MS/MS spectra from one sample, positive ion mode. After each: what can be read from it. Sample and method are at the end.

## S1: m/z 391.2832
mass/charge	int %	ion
95.0861	24	C7H11+
121.1013	26	C9H13+
131.0860	26	C10H11+
133.1010	32	C10H13+
135.1164	24	C10H15+
147.1170	38	C11H15+
159.1175	67	C12H15+
161.1318	41	C12H17+
173.1335	34
185.1317	25	C14H17+
199.1477	41	C15H19+ loss of C9H20O4
213.1650	23
215.1809	22
309.2586	28	C23H33+ loss of CH6O4
327.2636	31
337.2494	37
355.2631	100	C24H35O2+ loss of 2 H2O
373.2720	72	C24H37O3+ loss of H2O
Call: C24H39O4+; most likely C24H38O4 as [M+H]+. No structure assigned. Likely class: Steroids and steroid derivatives. Estimated probability 0.78. Retention 344 s.
Structure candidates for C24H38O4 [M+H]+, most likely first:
- 0.09 CC(CCC(=O)O)C1CCC2C3CC(=O)C4CC(O)CCC4(C)C3CCC12C
- 0.05 3beta,7beta-Dihydroxychol-5-en-24-oic Acid, CC(CCC(=O)O)C1CCC2C3C(O)C=C4CC(O)CCC4(C)C3CCC12C
- 0.86 something else

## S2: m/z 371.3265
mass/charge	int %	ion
95.0823	8
119.0935	8
122.0010	8
183.9550	6
185.8854	8
207.0140	7
211.2072	10
230.9445	8
237.0295	7
241.1938	7
247.9321	10
254.1034	7
268.2631	100	C17H34NO+ loss of C4H9NO2
269.2680	20
276.9851	8
277.2122	7
297.9990	9
316.9400	7
Call: Ion formula C21H43N2O3+; adduct and structure open. Estimated probability 0.96. Retention 362 s.

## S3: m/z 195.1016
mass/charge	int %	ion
77.0386	12	C6H5+ loss of C5H10O3
93.0354	14
95.0499	57	C6H7O+ loss of C5H8O2
96.0497	9
97.9916	6
98.9797	7
109.0262	7
111.0166	7
116.0046	7
121.0283	100	C7H5O2+ loss of C4H10O
122.0303	24
126.9697	6
127.0122	7
149.0596	12	C9H9O2+ loss of C2H6O
150.0667	7
152.0744	7
167.0686	9
168.0723	10
Call: Ion formula C11H15O3+; adduct and structure open. Estimated probability 1.00. Retention 369 s.
Structure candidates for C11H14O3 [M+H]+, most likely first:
- 0.28 Butyl paraben, CCCCOC(=O)c1ccc(O)cc1
- 0.72 something else

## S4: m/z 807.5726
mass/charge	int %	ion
187.1533	11
230.1354	11
356.1796	12
412.0820	9
413.2664	100	C24H38NaO4+
414.2697	13
414.9970	9
415.1793	12
415.2806	85	C24H40NaO4+
416.2852	21
417.2788	10	C29H37O2+
433.2899	15	C33H37+
471.1938	12
535.2321	13
551.1483	10
696.9655	12
697.8475	11
699.9447	12
Call: Ion formula C48H80NaO8+; adduct and structure open. Estimated probability 0.94. Retention 379 s.

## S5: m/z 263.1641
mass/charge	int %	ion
85.0641	4
91.0572	5
92.9578	5
93.0695	6	C7H9+ loss of C9H14O3
97.9948	11
105.0695	8	C8H9+ loss of C8H14O3
119.9651	4
121.1035	16
127.0750	4
133.0789	4
133.1340	4
149.0962	100	C10H13O+ loss of C6H10O2
149.1302	5
150.0990	19
151.1025	4
174.0974	4
221.0757	4
261.1311	5
Call: Ion formula C16H23O3+; adduct and structure open. Estimated probability 0.97. Retention 383 s.
Structure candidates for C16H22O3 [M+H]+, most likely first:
- 0.16 CC(=CCc1c(O)cc(C)c(C)c1C)CCC(=O)O
- 0.03 Cc1cc(C)c2c(c1C)OC(C)(CCC(=O)O)CC2 (in silico)
- 0.81 something else

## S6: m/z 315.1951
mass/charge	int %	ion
129.0696	8	C10H9+ loss of C10H18O3
131.0865	8
145.0636	5
147.0798	9	C10H11O+ loss of C10H16O2
157.0633	8
159.1167	5	C12H15+ loss of C8H12O3
171.0808	25	C12H11O+ loss of C8H16O2
187.1120	100	C13H15O+ loss of C7H12O2
188.1154	9
199.1100	13
200.1141	6
210.1385	5
211.1094	4
213.1271	16	C15H17O+ loss of C5H10O2
227.1428	8	C16H19O+ loss of C4H8O2
251.1817	4
269.1927	6
315.1936	15	C20H27O3+ (precursor)
Call: Level 2: 1,4a-dimethyl-9-oxo-7-propan-2-yl-3,4,10,10a-tetrahydro-2H-phenanthrene-1-carboxylic acid | C20H26O3 | [M+H]+ | CC(C)c1ccc2c(c1)C(=O)CC1C(C)(C(=O)O)CCCC21C No standard was run, so an isomer is possible. Retention 396 s.

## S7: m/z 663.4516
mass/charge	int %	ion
147.1145	2
307.1086	3
327.0759	10
383.1404	8	C22H24O4P+
384.1393	3
439.2003	26
440.2045	10
495.2648	100	C30H40O4P+ loss of C12H24
496.2698	31
497.2725	10
551.3273	60	C34H48O4P+ loss of C8H16
552.3296	25
553.3316	9
607.3884	39	C38H56O4P+ loss of C4H8
607.4781	3
608.3923	15
609.3970	5
663.4531	13	C42H64O4P+ (precursor)
Call: Level 2: Tris(2,4-di-tert-butylphenyl)phosphate | C42H63O4P | [M+H]+ | CC(C)(C)c1ccc(OP(=O)(Oc2ccc(C(C)(C)C)cc2C(C)(C)C)Oc2ccc(C(C)(C)C)cc2C(C)(C)C)c(C(C)(C)C)c1 Isomers are not excluded. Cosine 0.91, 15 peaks. Retention 579 s.

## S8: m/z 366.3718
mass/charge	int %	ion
88.0761	6	C4H10NO+
89.0809	8
109.1088	6
121.1024	6
158.1524	5
165.9817	7
166.9836	5
172.1798	6
191.1838	6
199.9637	21
200.0908	6
212.0935	5
267.2631	6
281.3318	7
284.2944	100	C18H38NO+ loss of C6H10
285.3009	30
324.2837	5
366.3702	25	C24H48NO+ (precursor)
Call: Ion formula C24H48NO+; adduct and structure open. Estimated probability 0.92. Retention 606 s.

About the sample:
Source: Rattus norvegicus
MS platform: maXis
Study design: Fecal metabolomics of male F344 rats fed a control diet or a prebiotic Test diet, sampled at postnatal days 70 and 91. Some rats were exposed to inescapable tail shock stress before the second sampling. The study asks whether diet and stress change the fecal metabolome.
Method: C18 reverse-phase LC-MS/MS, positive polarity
Material: feces
Title: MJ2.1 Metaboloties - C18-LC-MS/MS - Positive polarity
Keywords: MJ2.1 metabolites
Accession: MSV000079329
